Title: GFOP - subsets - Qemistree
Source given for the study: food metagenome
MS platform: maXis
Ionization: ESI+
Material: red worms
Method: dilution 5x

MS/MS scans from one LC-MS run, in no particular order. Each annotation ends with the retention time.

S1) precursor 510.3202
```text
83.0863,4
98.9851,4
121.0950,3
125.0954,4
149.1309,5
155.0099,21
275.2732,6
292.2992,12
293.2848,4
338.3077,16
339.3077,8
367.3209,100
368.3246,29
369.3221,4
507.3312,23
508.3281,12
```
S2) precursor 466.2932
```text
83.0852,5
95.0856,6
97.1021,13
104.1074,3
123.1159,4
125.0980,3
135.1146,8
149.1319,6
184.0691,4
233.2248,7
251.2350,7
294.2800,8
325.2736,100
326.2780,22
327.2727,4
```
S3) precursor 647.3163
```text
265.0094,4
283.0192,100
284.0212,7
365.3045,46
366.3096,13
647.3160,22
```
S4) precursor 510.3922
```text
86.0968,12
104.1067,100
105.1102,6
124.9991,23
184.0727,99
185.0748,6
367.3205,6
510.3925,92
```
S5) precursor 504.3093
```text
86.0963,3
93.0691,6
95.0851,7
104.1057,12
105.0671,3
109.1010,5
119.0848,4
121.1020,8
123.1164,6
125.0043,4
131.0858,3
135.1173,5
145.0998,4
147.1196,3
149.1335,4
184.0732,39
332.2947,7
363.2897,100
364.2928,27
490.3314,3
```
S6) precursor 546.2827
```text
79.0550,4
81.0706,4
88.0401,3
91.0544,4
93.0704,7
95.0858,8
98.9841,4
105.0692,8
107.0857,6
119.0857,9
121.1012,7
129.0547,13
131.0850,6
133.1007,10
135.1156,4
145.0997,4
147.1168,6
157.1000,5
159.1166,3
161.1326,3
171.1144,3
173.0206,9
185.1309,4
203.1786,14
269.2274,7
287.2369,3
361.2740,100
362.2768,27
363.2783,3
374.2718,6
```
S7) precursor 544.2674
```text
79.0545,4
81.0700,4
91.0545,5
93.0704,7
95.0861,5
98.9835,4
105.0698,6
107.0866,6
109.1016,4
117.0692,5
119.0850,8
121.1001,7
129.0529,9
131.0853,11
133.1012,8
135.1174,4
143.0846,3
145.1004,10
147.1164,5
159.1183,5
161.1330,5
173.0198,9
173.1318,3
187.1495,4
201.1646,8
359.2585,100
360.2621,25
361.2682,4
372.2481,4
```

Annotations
S1 (510.3202): Ion C24H49NO8P+, likely [M+H]+ of C24H48NO8P; structure open. Likely class: Glycerophospholipids. It comes off at 7.7 min.
Peak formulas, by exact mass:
- 125.0954: C8H13O+
- 155.0099: C3H8O5P+
- 275.2732: C20H35+
- 292.2992: C20H38N+
- 293.2848: C20H37O+
- 367.3209: C23H43O3+ (loss of CH6NO5P)
S2 (466.2932): Lipid: LPE 17:1 (C22H44NO7P, [M+H]+). It comes off at 6.8 min.
Peak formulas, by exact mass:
- 83.0852: C6H11+
- 95.0856: C7H11+
- 149.1319: C11H17+
- 233.2248: C17H29+
- 294.2800: C19H36NO+ (loss of C3H9O6P)
- 325.2736: C20H37O3+ (loss of C2H8NO4P)
S3 (647.3163): [M+Na]+ of LPI 20:2, C29H53O12P. (p = 0.91). It comes off at 7.0 min.
Peak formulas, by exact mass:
- 283.0192: C6H13NaO9P+
- 365.3045: C23H41O3+
- 647.3160: precursor
S4 (510.3922): C26H56NO6P, seen as [M+H]+: LPC O-18:0. The spectrum gives chain length, not branching or attachment site. It comes off at 7.8 min.
Peak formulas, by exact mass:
- 86.0968: C5H12N+
- 104.1067: C5H14NO+
- 124.9991: C2H6O4P+
- 184.0727: C5H15NO4P+
- 510.3925: precursor
S5 (504.3093): Composition C25H47NO7P+; not identified further. Likely class: Glycerophospholipids. It comes off at 6.9 min.
Peak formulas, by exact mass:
- 93.0691: C7H9+
- 95.0851: C7H11+
- 109.1010: C8H13+
- 121.1020: C9H13+
- 123.1164: C9H15+
- 135.1173: C10H15+
- 184.0732: C5H15NO4P+
- 332.2947: C22H38NO+ (loss of C3H9O6P)
- 363.2897: C23H39O3+ (loss of C2H8NO4P)
S6 (546.2827): Composition C26H45NO9P+; not identified further. It comes off at 6.6 min.
Peak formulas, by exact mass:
- 79.0550: C6H7+
- 81.0706: C6H9+
- 91.0544: C7H7+
- 93.0704: C7H9+
- 95.0858: C7H11+
- 98.9841: H4O4P+
- 105.0692: C8H9+
- 107.0857: C8H11+
- 119.0857: C9H11+
- 121.1012: C9H13+
- 129.0547: C6H9O3+
- 131.0850: C10H11+
- 133.1007: C10H13+
- 147.1168: C11H15+
- 157.1000: C12H13+
- 173.0206: C3H10O6P+
- 203.1786: C15H23+
- 269.2274: C20H29+
- 361.2740: C23H37O3+ (loss of C3H8NO6P)
S7 (544.2674): Composition C26H43NO9P+; not identified further. Likely class: Glycerophospholipids. (p = 1.00). It comes off at 6.3 min.
Peak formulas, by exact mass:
- 81.0700: C6H9+
- 91.0545: C7H7+
- 93.0704: C7H9+
- 95.0861: C7H11+
- 98.9835: H4O4P+
- 105.0698: C8H9+
- 117.0692: C9H9+
- 119.0850: C9H11+
- 121.1001: C9H13+
- 131.0853: C10H11+
- 133.1012: C10H13+
- 145.1004: C11H13+
- 147.1164: C11H15+
- 161.1330: C12H17+
- 173.0198: C3H10O6P+
- 201.1646: C15H21+
- 359.2585: C23H35O3+ (loss of C3H8NO6P)
